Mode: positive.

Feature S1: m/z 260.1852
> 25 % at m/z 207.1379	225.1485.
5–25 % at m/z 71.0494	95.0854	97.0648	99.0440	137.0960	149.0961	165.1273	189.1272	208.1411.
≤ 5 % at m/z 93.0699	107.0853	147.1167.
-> Assigned ions: 225.1485 C13H21O3+, 207.1379 C13H19O2+, 189.1272 C13H17O+, 149.0961 C10H13O+, 137.0960 C9H13O+, 99.0440 C5H7O2+. Likely formula C13H22O4 ([M+NH4]+, ion C13H26NO4+). (p = 0.99). Elutes at 2.3 min.

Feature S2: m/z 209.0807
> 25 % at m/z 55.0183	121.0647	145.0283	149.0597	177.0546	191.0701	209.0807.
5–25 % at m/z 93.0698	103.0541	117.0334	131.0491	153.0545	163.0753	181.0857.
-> Assigned ions: 177.0546 C10H9O3+, 149.0597 C9H9O2+, 55.0183 C3H3O+. Sinapaldehyde, C11H12O4, [M+H]+, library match (level 2). SMILES COc1cc(C=CC=O)cc(OC)c1O. Class: Benzenoids / Phenols. Elutes at 2.3 min.

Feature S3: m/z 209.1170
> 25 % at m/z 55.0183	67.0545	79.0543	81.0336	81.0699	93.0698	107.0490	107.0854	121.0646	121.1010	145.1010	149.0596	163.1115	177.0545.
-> Assigned ions: 149.0596 C9H9O2+, 81.0336 C5H5O+, 67.0545 C5H7+, 55.0183 C3H3O+. Composition C12H17O3+; not identified further. (p = 0.99). Elutes at 2.4 min.

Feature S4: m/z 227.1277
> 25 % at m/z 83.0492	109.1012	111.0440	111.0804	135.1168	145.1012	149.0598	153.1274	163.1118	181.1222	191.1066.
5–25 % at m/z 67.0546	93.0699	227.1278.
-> Peaks explained: 163.1118 C11H15O+, 149.0598 C9H9O2+, 111.0440 C6H7O2+. Composition C12H19O4+; not identified further. (p = 1.00). Elutes at 2.5 min.

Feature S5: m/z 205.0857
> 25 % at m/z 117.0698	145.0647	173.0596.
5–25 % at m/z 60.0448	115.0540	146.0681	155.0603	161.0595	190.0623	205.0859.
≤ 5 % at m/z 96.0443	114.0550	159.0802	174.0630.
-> Main product ions: 173.0596 C11H9O2+, 145.0647 C10H9O+, 117.0698 C9H9+. Composition C12H13O3+; not identified further. (p = 1.00). Elutes at 2.3 min.

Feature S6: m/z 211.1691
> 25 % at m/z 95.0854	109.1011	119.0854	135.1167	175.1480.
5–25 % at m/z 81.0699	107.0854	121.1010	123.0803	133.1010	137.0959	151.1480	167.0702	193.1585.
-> Fragments: 193.1585 C13H21O+, 175.1480 C13H19+, 135.1167 C10H15+, 133.1010 C10H13+, 109.1011 C8H13+, 95.0854 C7H11+. Composition C13H23O2+; not identified further. (p = 1.00). Elutes at 2.3 min.

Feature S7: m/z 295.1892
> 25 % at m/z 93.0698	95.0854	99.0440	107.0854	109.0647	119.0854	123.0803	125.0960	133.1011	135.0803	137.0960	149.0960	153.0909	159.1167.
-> Assigned ions: 159.1167 C12H15+, 135.0803 C9H11O+, 125.0960 C8H13O+, 107.0854 C8H11+, 99.0440 C5H7O2+, 95.0854 C7H11+. Likely formula C17H26O4 ([M+H]+, ion C17H27O4+). (p = 0.82). Elutes at 2.4 min.

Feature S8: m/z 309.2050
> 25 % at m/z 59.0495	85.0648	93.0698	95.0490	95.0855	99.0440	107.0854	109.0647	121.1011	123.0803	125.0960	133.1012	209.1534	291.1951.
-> Main product ions: 125.0960 C8H13O+, 123.0803 C8H11O+, 99.0440 C5H7O2+, 85.0648 C5H9O+. Composition C18H29O4+; not identified further. (p = 0.99). Elutes at 2.4 min.

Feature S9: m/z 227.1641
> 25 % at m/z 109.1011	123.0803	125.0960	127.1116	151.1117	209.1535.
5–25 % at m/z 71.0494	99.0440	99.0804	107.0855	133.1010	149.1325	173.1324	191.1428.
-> Assigned ions: 209.1535 C13H21O2+, 151.1117 C10H15O+, 127.1116 C8H15O+, 123.0803 C8H11O+, 109.1011 C8H13+, 71.0494 C4H7O+. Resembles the [M+H]+ spectrum of 7-methylidene-10-oxo-4-propan-2-ylundec-5-enoic acid (C=C(C=CC(CCC(=O)O)C(C)C)CCC(C)=O, m/z 253.1798); the precursor differs by -C2H2. Formula C13H22O3, [M+H]+. The link is tentative. Elutes at 2.2 min.

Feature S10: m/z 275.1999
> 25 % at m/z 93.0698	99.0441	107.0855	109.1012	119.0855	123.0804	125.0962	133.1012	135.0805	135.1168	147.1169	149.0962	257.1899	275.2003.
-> Fragments: 149.0962 C10H13O+, 135.0805 C9H11O+, 99.0441 C5H7O2+. Composition C18H27O2+; not identified further. (p = 1.00). Elutes at 2.5 min.

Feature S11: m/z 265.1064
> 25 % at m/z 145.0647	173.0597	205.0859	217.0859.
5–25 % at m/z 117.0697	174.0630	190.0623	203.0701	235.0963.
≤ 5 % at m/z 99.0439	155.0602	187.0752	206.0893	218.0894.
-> Main product ions: 205.0859 C12H13O3+, 173.0597 C11H9O2+. Composition C14H17O5+; not identified further. (p = 1.00). Elutes at 2.3 min.

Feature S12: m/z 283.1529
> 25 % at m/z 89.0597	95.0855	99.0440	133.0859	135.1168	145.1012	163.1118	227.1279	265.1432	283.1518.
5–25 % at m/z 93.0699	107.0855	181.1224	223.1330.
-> Assigned ions: 227.1279 C12H19O4+, 163.1118 C11H15O+, 145.1012 C11H13+, 135.1168 C10H15+, 95.0855 C7H11+, 89.0597 C4H9O2+. Composition C15H23O5+; not identified further. (p = 1.00). Elutes at 2.5 min.

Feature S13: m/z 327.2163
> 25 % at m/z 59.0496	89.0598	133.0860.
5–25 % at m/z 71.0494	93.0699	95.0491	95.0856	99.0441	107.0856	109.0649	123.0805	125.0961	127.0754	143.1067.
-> Main product ions: 125.0961 C8H13O+, 107.0856 C8H11+, 99.0441 C5H7O2+, 59.0496 C3H7O+. Likely formula C18H30O5 ([M+H]+, ion C18H31O5+). (p = 0.96). Elutes at 2.6 min.

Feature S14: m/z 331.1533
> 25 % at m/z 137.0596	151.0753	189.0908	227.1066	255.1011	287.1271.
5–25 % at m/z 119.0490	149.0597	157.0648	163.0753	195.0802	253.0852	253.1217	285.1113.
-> Peaks explained: 255.1011 C16H15O3+, 151.0753 C9H11O2+, 137.0596 C8H9O2+. Composition C19H23O5+; not identified further. (p = 1.00). Elutes at 2.3 min.

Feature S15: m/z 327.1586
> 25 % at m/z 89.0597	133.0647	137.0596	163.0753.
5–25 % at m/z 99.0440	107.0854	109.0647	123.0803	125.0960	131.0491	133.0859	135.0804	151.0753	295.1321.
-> Fragments: 163.0753 C10H11O2+, 151.0753 C9H11O2+, 137.0596 C8H9O2+, 133.0647 C9H9O+, 125.0960 C8H13O+, 99.0440 C5H7O2+. Composition C20H23O4+; not identified further. (p = 1.00). Elutes at 2.4 min.
Possible structures for C20H26O6 [M+H-2H2O]+ (probability): Secoisolariciresinol, COc1cc(CC(CO)C(CO)Cc2ccc(O)c(OC)c2)ccc1O: 30%; other: 70%

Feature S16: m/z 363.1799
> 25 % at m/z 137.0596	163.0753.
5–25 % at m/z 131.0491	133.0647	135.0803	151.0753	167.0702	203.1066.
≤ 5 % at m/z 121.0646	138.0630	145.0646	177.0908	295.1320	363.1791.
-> Fragment formulas: 167.0702 C9H11O3+, 163.0753 C10H11O2+, 137.0596 C8H9O2+, 133.0647 C9H9O+. Composition C20H27O6+; not identified further. (p = 1.00). Elutes at 2.2 min.

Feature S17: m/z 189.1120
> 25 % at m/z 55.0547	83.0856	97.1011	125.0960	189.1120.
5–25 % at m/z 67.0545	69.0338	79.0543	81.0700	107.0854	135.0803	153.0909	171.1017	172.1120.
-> Assigned ions: 125.0960 C8H13O+, 97.1011 C7H13+. Likely formula C9H16O4 ([M+H]+, ion C9H17O4+). Class: Fatty Acyls. (p = 0.98). Elutes at 2.3 min.
Possible structures for C9H16O4 [M+H]+ (probability): Azelaic acid, O=C(O)CCCCCCCC(=O)O: 26%; 3-ethylheptanedioic acid, CCC(CCCC(=O)O)CC(=O)O: 3%; 3,4-dimethylheptanedioic acid, CC(CCC(=O)O)C(C)CC(=O)O: 3%; other: 68%

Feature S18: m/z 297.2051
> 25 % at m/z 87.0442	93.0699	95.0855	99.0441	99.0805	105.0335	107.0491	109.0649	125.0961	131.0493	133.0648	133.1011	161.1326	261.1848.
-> Fragment formulas: 133.0648 C9H9O+, 87.0442 C4H7O2+. Tentative composition C17H29O4+. (p = 0.75). Elutes at 2.5 min.

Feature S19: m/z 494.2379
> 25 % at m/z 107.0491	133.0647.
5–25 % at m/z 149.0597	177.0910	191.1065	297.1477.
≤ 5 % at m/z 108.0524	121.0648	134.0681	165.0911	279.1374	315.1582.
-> Assigned ions: 297.1477 C19H21O3+, 191.1065 C12H15O2+, 133.0647 C9H9O+, 107.0491 C7H7O+. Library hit: 1,7-bis(4-hydroxyphenyl)-5-[(2R,3R,4S,5S,6R)-3,4,5-trihydroxy-6-(hydroxymethyl)oxan-2-yl]oxyheptan-3-one; C25H32O9; [M+NH4]+; c1cc(CCC(CC(=O)CCc2ccc(O)cc2)OC2OC(CO)C(O)C(O)C2O)ccc1O. Regioisomers cannot be ruled out by MS2. (Diarylheptanoids). Elutes at 2.4 min.

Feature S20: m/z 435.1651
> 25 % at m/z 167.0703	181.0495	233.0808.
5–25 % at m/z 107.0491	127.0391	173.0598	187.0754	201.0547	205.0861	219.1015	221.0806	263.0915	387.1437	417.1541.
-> Peaks explained: 181.0495 C9H9O4+, 167.0703 C9H11O3+. Likely formula C22H26O9 ([M+H]+, ion C22H27O9+). Class: Furanoid lignans. (p = 0.97). Elutes at 2.4 min.
Possible structures for C22H26O9 [M+H]+ (probability): Ciwujiatone, COc1cc(C(=O)C2COC(c3cc(OC)c(O)c(OC)c3)C2CO)cc(OC)c1O: 45%; COc1cc(C2OCC3C2COC3(O)c2cc(OC)c(O)c(OC)c2)cc(OC)c1O (in silico): 3%; other: 52%

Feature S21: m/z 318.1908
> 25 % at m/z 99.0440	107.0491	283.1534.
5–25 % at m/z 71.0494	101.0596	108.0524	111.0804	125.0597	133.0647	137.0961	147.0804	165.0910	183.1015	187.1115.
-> Peaks explained: 107.0491 C7H7O+, 99.0440 C5H7O2+. Likely formula C15H24O6 ([M+NH4]+, ion C15H28NO6+). (p = 0.92). Elutes at 2.3 min.

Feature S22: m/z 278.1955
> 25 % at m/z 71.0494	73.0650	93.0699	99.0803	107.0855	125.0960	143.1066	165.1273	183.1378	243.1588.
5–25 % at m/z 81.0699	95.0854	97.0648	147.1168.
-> Likely formula C13H24O5 ([M+NH4]+, ion C13H28NO5+). (p = 0.98). Elutes at 2.4 min.

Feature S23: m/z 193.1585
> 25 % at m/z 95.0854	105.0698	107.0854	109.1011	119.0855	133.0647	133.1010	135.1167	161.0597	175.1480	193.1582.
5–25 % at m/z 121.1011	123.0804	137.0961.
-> Fragment formulas: 135.1167 C10H15+, 119.0855 C9H11+. Composition C13H21O+; not identified further. (p = 1.00). Elutes at 2.3 min.

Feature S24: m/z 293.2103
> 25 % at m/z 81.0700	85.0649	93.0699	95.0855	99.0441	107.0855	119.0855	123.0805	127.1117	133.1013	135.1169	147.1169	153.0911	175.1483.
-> Fragment formulas: 135.1169 C10H15+, 107.0855 C8H11+, 99.0441 C5H7O2+, 93.0699 C7H9+. Composition C18H29O3+; not identified further. (p = 1.00). Elutes at 2.5 min.

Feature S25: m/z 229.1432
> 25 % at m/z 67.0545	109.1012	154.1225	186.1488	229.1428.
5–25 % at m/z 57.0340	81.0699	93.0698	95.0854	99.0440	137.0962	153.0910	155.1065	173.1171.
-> Fragment formulas: 109.1012 C8H13+, 67.0545 C5H7+. Likely formula C12H20O4 ([M+H]+, ion C12H21O4+). (p = 0.91). Elutes at 2.4 min.

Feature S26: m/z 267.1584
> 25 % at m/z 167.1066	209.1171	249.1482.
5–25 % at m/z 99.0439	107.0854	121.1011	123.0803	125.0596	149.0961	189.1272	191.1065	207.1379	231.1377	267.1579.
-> Main product ions: 249.1482 C15H21O3+, 209.1171 C12H17O3+, 167.1066 C10H15O2+. Composition C15H23O4+; not identified further. (p = 1.00). Elutes at 2.4 min.

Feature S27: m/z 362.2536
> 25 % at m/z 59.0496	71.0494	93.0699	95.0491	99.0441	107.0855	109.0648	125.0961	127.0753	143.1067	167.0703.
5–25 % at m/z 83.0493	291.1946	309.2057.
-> Fragments: 125.0961 C8H13O+, 107.0855 C8H11+, 59.0496 C3H7O+. Likely formula C18H32O6 ([M+NH4]+, ion C18H36NO6+). (p = 0.99). Elutes at 2.5 min.
Possible structures for C18H32O6 [M+NH4]+ (probability): delta14-10-PhytoF, CCC(O)C=CC1OC(C(O)CCCCCCCC(=O)O)CC1O: 6%; delta14-9-PhytoF, CCC(O)C=CC(O)C1CC(O)C(CCCCCCCC(=O)O)O1: 5%; FA 18:2+4O, CCC(O)C1CC(O)C(C=CC(O)CCCCCCCC(=O)O)O1: 4%; other: 85%

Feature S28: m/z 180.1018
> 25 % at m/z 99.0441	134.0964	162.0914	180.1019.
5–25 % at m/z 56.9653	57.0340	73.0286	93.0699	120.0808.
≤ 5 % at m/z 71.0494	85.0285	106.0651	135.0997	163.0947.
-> Likely formula C10H13NO2 ([M+H]+, ion C10H14NO2+). (p = 0.85). Elutes at 2.5 min.

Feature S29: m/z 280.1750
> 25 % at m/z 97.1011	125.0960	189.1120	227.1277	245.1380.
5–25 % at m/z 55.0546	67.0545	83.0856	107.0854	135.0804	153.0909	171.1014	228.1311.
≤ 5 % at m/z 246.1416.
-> Assigned ions: 245.1380 C12H21O5+, 227.1277 C12H19O4+, 189.1120 C9H17O4+, 125.0960 C8H13O+. Likely formula C12H22O6 ([M+NH4]+, ion C12H26NO6+). (p = 1.00). Elutes at 2.2 min.

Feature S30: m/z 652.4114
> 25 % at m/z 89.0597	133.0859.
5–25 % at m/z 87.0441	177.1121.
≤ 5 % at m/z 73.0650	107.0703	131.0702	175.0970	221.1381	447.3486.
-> Peaks explained: 177.1121 C8H17O4+, 133.0859 C6H13O3+, 89.0597 C4H9O2+, 87.0441 C4H7O2+. [M+NH4]+ of C28H58O15. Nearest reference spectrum HO-PEG14-OH, OCCOCCOCCOCCOCCOCCOCCOCCOCCOCCOCCOCCOCCOCCO; the fit is partial, so an isomer is as likely. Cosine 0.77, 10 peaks. Elutes at 2.2 min.

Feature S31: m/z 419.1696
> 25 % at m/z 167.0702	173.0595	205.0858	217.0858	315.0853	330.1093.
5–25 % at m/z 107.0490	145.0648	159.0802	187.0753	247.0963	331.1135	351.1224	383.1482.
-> Assigned ions: 315.0853 C17H15O6+, 247.0963 C14H15O4+, 217.0858 C13H13O3+, 205.0858 C12H13O3+, 173.0595 C11H9O2+, 167.0702 C9H11O3+. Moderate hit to syringaresinol, COc1cc(C2OCC3C(c4cc(OC)c(O)c(OC)c4)OCC23)cc(OC)c1O; C22H26O8 as [M+H]+. The formula is firmer than the structure. Class: Lignans, neolignans and related compounds > Furanoid lignans. Elutes at 2.3 min.

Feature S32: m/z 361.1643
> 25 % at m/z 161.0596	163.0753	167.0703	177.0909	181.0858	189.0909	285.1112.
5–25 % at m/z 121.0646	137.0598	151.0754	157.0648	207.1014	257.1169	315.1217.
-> Assigned ions: 189.0909 C12H13O2+, 181.0858 C10H13O3+. Composition C20H25O6+; not identified further. (p = 1.00). Elutes at 2.3 min.

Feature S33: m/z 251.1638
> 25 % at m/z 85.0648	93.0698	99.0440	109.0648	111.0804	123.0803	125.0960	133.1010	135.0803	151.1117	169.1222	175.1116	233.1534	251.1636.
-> Main product ions: 233.1534 C15H21O2+, 169.1222 C10H17O2+, 133.1010 C10H13+, 125.0960 C8H13O+, 123.0803 C8H11O+, 93.0698 C7H9+. Composition C15H23O3+; not identified further. May be an in-source fragment. (p = 1.00). Elutes at 2.3 min.

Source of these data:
Source given for the study: environmental samples
Instrument: Q Exactive
Preparation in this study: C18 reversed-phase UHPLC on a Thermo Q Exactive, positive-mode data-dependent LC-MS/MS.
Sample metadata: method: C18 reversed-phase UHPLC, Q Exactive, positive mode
Study: EMP 500 Metabolomics
